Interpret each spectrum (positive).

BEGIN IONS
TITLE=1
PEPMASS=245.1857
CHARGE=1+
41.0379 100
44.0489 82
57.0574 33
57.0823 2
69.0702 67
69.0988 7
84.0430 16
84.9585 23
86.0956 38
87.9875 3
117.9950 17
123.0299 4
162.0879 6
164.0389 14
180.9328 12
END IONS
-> Likely formula C12H24N2O3 ([M+H]+, ion C12H25N2O3+). Class: Carboxylic acids and derivatives. tR 204 s.
Fragment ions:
- 86.0956 C5H12N+
- 69.0702 C5H9+
- 44.0489 C2H6N+
- 41.0379 C3H5+

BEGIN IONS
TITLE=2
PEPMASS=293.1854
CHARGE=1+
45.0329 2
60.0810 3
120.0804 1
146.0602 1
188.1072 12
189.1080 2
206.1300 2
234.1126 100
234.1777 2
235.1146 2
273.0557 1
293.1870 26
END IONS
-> Likely formula C16H25N2O3 ([M]+, ion C16H25N2O3+). Class: Carboxylic acids and derivatives. tR 204 s.
Fragment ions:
- 293.1870 C16H25N2O3+ (precursor)
- 234.1126 C13H16NO3+ loss of C3H9N
- 188.1072 C12H14NO+
Structure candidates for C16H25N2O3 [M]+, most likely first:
- C[N+](C)(C)CCCC(=O)NC(Cc1ccccc1)C(=O)O (in silico), p=0.22
- other, p=0.78

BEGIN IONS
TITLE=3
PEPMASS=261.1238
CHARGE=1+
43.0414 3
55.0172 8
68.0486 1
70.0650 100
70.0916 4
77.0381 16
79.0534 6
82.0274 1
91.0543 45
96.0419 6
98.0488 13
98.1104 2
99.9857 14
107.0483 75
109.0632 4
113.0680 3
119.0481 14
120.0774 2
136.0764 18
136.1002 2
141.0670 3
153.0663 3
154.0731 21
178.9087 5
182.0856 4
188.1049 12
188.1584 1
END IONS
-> C14H16N2O3, [M+H]+: cyclo(tyrosyl-prolyl) or an isomer (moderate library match). O=C1C(Cc2ccc(O)cc2)N=C(O)C2CCCN12. (Carboxylic acids and derivatives). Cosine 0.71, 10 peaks. tR 205 s.
Fragment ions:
- 154.0731 C7H10N2O2+•
- 153.0663 C7H9N2O2+
- 136.0764 C8H10NO+
- 119.0481 C8H7O+
- 107.0483 C7H7O+
- 91.0543 C7H7+
- 79.0534 C6H7+
- 70.0650 C4H8N+

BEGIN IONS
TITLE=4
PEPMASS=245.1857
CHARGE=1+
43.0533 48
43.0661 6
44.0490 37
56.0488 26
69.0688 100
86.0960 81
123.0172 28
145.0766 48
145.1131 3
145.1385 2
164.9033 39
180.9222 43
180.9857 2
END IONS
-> Likely formula C12H24N2O3 ([M+H]+, ion C12H25N2O3+). Class: Carboxylic acids and derivatives. tR 207 s.
Fragment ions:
- 86.0960 C5H12N+
- 69.0688 C5H9+
- 56.0488 C3H6N+
- 44.0490 C2H6N+
- 43.0533 C3H7+
Structure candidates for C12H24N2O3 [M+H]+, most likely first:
- Leucylleucine, CC(C)CC(N)C(=O)NC(CC(C)C)C(=O)O, p=0.30
- H-Leu-Ile-OH, CCC(C)C(NC(=O)C(N)CC(C)C)C(=O)O, p=0.04
- H-Ile-Leu-OH, CCC(C)C(N)C(=O)NC(CC(C)C)C(=O)O, p=0.04
- other, p=0.62

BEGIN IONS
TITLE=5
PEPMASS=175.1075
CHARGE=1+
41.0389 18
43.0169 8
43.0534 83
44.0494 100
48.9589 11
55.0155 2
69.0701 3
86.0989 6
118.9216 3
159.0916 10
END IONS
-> Likely formula C7H14N2O3 ([M+H]+, ion C7H15N2O3+). Class: Carboxylic acids and derivatives. tR 213 s.
Fragment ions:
- 44.0494 C2H6N+
- 43.0534 C3H7+
- 43.0169 C2H3O+
- 41.0389 C3H5+
Structure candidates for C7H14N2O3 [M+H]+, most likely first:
- CC(C)CC(NC(N)=O)C(=O)O, p=0.12
- carbamoyl (2S)-2-amino-4-methylpentanoate, CC(C)CC(N)C(=O)OC(N)=O, p=0.06
- other, p=0.82

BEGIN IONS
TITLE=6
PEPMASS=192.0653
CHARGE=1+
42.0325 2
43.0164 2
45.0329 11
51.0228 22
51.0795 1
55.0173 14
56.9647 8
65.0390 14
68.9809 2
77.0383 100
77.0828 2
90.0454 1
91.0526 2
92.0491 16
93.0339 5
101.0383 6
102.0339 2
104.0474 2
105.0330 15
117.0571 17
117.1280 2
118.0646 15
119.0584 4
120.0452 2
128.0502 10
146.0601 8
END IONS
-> Likely formula C10H9NO3 ([M+H]+, ion C10H10NO3+). tR 216 s.
Fragment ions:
- 146.0601 C9H8NO+ loss of CH2O2
- 128.0502 C9H6N+ loss of CH2O2 + H2O
- 118.0646 C8H8N+ loss of C2H2O3
- 117.0571 C8H7N+•
- 105.0330 C7H5O+ loss of C3H5NO2
- 101.0383 C8H5+ loss of C2H5NO3
- 93.0339 C6H5O+ loss of C4H5NO2
- 92.0491 C6H6N+
- 77.0383 C6H5+
- 65.0390 C5H5+
- 55.0173 C3H3O+
- 51.0228 C4H3+
- 45.0329 C2H5O+

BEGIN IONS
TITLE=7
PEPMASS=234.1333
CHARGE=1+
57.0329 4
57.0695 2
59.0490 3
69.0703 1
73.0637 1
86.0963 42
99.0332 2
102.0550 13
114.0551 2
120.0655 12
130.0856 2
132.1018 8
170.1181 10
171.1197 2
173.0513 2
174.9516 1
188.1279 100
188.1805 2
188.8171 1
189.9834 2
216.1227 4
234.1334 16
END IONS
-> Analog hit: 2-(3-carboxypropanoylamino)-3-methylpentanoic acid | CCC(C)C(N=C(O)CCC(=O)O)C(=O)O | [M+H]+ | delta +2.0157 | +H2. Formula C10H19NO5, [M+H]+. The formula is firmer than the structure. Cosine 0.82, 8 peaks. tR 216 s.
Fragment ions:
- 234.1334 C10H20NO5+ (precursor)
- 216.1227 C10H18NO4+ loss of H2O
- 188.1279 C9H18NO3+ loss of CH2O2
- 170.1181 C9H16NO2+ loss of CH2O2 + H2O
- 132.1018 C6H14NO2+
- 120.0655 C4H10NO3+
- 102.0550 C4H8NO2+
- 86.0963 C5H12N+
- 73.0637 C4H9O+
- 69.0703 C5H9+
- 57.0329 C3H5O+

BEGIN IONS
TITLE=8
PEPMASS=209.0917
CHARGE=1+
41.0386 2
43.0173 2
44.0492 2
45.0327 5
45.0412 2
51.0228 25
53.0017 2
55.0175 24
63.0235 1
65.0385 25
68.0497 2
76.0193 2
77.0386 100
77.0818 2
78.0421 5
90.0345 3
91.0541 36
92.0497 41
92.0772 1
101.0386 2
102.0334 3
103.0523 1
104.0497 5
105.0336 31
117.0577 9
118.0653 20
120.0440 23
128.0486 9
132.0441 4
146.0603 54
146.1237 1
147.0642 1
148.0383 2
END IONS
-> Tentative: Kynurenine (C10H12N2O3, [M+H]+), Nc1ccccc1C(=O)CC(N)C(=O)O, or a close isomer. Compound class: Organic oxygen compounds > Organooxygen compounds. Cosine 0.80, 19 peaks. tR 217 s.
Fragment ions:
- 146.0603 C9H8NO+ loss of CH5NO2
- 132.0441 C8H6NO+ loss of C2H7NO2
- 128.0486 C9H6N+ loss of CH7NO3
- 120.0440 C7H6NO+ loss of C3H7NO2
- 118.0653 C8H8N+ loss of C2H5NO3
- 105.0336 C7H5O+
- 104.0497 C7H6N+
- 102.0334 C7H4N+
- 101.0386 C8H5+
- 92.0497 C6H6N+
- 91.0541 C7H7+
- 77.0386 C6H5+
- 65.0385 C5H5+
- 63.0235 C5H3+
- 53.0017 C3HO+
- 51.0228 C4H3+
- 44.0492 C2H6N+
- 43.0173 C2H3O+
- 41.0386 C3H5+

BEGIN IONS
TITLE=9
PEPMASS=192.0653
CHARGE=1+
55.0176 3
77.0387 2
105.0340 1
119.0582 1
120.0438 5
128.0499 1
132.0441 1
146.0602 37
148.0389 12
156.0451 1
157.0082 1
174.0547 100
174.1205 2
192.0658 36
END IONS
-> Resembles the [M+H]+ spectrum of a known compound (O=C(O)CCN1Cc2ccccc2C1=O, m/z 206.0812); the precursor differs by -CH2. Likely C10H9NO3, observed as [M+H]+. Most simply one CH2 fewer (demethylated form or lower homolog), position undetermined. The link is tentative. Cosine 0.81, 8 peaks. tR 218 s.
Fragment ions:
- 192.0658 C10H10NO3+ (precursor)
- 174.0547 C10H8NO2+ loss of H2O
- 146.0602 C9H8NO+ loss of CH2O2
- 132.0441 C8H6NO+ loss of C2H4O2
- 128.0499 C9H6N+ loss of CH2O2 + H2O
- 120.0438 C7H6NO+ loss of C3H4O2
- 105.0340 C7H5O+ loss of C3H5NO2
- 77.0387 C6H5+
- 55.0176 C3H3O+

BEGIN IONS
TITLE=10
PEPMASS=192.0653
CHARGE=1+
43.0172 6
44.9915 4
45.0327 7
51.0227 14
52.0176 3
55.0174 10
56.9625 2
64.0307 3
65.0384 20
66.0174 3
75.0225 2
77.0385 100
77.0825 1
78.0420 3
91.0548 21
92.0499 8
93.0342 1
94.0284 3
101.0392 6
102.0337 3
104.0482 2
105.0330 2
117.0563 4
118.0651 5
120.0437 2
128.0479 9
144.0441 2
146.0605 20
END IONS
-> Likely formula C10H9NO3 ([M+H]+, ion C10H10NO3+). tR 218 s.
Fragment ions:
- 146.0605 C9H8NO+ loss of CH2O2
- 118.0651 C8H8N+ loss of C2H2O3
- 101.0392 C8H5+ loss of C2H5NO3
- 92.0499 C6H6N+
- 91.0548 C7H7+
- 77.0385 C6H5+
- 65.0384 C5H5+
- 55.0174 C3H3O+
- 51.0227 C4H3+
- 45.0327 C2H5O+
- 43.0172 C2H3O+

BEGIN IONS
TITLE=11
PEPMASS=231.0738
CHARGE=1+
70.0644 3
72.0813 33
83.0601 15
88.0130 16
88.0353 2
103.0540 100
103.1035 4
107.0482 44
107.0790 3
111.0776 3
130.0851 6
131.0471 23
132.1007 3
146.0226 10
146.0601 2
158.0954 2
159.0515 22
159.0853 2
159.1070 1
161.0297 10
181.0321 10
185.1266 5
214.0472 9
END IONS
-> Composition C10H12N2NaO3+; not identified further. Another ion of the same compound would help confirm this. tR 219 s.
Fragment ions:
- 214.0472 C10H9NNaO3+ loss of NH3
- 131.0471 C7H8NaO+
- 107.0482 C7H7O+
- 103.0540 C8H7+
- 83.0601 C4H7N2+
- 72.0813 C4H10N+

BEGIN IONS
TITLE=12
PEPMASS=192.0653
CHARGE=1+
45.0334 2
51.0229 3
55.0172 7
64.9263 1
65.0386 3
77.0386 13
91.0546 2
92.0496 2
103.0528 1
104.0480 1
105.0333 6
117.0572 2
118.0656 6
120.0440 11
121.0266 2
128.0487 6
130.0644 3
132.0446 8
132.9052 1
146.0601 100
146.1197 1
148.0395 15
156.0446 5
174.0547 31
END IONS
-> C10H9NO3, [M+H]+: (2-oxo-2,3-dihydro-1H-indol-3-yl)acetic acid or an isomer (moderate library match). O=C(O)CC1C(=O)Nc2ccccc21 Alternative with the same formula: O=C(O)Cc1c(O)[nH]c2ccccc12. Belongs to Indoles and derivatives. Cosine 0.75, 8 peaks. tR 219 s.
Fragment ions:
- 174.0547 C10H8NO2+ loss of H2O
- 146.0601 C9H8NO+ loss of CH2O2
- 132.0446 C8H6NO+ loss of C2H4O2
- 128.0487 C9H6N+ loss of CH2O2 + H2O
- 118.0656 C8H8N+ loss of C2H2O3
- 91.0546 C7H7+
- 77.0386 C6H5+

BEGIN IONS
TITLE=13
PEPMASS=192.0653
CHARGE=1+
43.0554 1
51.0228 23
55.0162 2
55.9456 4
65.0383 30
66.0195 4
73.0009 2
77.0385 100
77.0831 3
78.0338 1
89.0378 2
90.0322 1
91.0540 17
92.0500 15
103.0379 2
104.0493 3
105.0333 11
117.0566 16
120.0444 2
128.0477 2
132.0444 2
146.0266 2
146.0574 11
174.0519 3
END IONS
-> Likely formula C10H9NO3 ([M+H]+, ion C10H10NO3+). tR 219 s.
Fragment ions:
- 117.0566 C8H7N+•
- 105.0333 C7H5O+ loss of C3H5NO2
- 92.0500 C6H6N+
- 91.0540 C7H7+
- 77.0385 C6H5+
- 65.0383 C5H5+
- 51.0228 C4H3+

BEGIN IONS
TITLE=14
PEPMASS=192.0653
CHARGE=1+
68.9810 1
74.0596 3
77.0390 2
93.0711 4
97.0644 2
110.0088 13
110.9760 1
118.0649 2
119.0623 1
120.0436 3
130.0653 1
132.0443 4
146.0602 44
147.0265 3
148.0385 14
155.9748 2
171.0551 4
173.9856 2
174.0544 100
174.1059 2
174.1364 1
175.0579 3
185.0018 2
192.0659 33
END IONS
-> Likely formula C10H9NO3 ([M+H]+, ion C10H10NO3+). tR 220 s.
Fragment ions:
- 192.0659 C10H10NO3+ (precursor)
- 174.0544 C10H8NO2+ loss of H2O
- 148.0385 C8H6NO2+ loss of C2H4O
- 146.0602 C9H8NO+ loss of CH2O2
- 132.0443 C8H6NO+ loss of C2H4O2

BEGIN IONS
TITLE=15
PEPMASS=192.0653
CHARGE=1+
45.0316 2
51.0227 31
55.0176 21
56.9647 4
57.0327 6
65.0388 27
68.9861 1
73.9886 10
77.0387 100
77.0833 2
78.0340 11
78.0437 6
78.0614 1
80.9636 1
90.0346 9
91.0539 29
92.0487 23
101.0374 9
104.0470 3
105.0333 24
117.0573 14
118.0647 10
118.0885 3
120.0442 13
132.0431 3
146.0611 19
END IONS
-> Likely formula C10H9NO3 ([M+H]+, ion C10H10NO3+). tR 220 s.
Fragment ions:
- 120.0442 C7H6NO+ loss of C3H4O2
- 118.0647 C8H8N+ loss of C2H2O3
- 117.0573 C8H7N+•
- 105.0333 C7H5O+ loss of C3H5NO2
- 101.0374 C8H5+ loss of C2H5NO3
- 92.0487 C6H6N+
- 91.0539 C7H7+
- 90.0346 C6H4N+
- 78.0340 C5H4N+
- 77.0387 C6H5+
- 65.0388 C5H5+
- 57.0327 C3H5O+
- 55.0176 C3H3O+
- 51.0227 C4H3+

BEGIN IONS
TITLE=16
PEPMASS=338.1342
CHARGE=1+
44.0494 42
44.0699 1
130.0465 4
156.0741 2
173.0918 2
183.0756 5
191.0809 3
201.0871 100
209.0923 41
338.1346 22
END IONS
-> Likely formula C15H19N3O6 ([M+H]+, ion C15H20N3O6+). Class: Carboxylic acids and derivatives. tR 221 s.
Fragment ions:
- 338.1346 C15H20N3O6+ (precursor)
- 209.0923 C10H13N2O3+
- 201.0871 C8H13N2O4+
- 183.0756 C8H11N2O3+
- 44.0494 C2H6N+

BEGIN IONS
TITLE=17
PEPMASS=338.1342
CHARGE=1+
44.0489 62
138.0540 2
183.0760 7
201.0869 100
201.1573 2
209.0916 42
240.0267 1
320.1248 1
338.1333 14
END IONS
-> Likely formula C15H19N3O6 ([M+H]+, ion C15H20N3O6+). Class: Carboxylic acids and derivatives. tR 222 s.
Fragment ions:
- 338.1333 C15H20N3O6+ (precursor)
- 209.0916 C10H13N2O3+
- 201.0869 C8H13N2O4+
- 183.0760 C8H11N2O3+
- 44.0489 C2H6N+

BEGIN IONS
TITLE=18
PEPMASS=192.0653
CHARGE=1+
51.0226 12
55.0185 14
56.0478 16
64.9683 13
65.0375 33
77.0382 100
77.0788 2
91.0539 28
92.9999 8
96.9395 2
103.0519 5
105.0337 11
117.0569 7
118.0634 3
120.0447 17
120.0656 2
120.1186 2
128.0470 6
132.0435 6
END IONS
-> Likely formula C10H9NO3 ([M+H]+, ion C10H10NO3+). tR 223 s.
Fragment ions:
- 132.0435 C8H6NO+ loss of C2H4O2
- 120.0447 C7H6NO+ loss of C3H4O2
- 105.0337 C7H5O+ loss of C3H5NO2
- 91.0539 C7H7+
- 77.0382 C6H5+
- 65.0375 C5H5+
- 55.0185 C3H3O+
- 51.0226 C4H3+

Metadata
Sample origin: Aspergillus section Flavi
Acquired on: Agilent Quadrupole Time-of-Flight LC/MS
Study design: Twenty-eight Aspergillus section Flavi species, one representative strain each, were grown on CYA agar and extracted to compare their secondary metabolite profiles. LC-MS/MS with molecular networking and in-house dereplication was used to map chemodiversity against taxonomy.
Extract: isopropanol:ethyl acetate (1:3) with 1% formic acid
Medium: Czapek yeast agar (CYA)
Material: agar culture plugs
Time: 7 days
Study: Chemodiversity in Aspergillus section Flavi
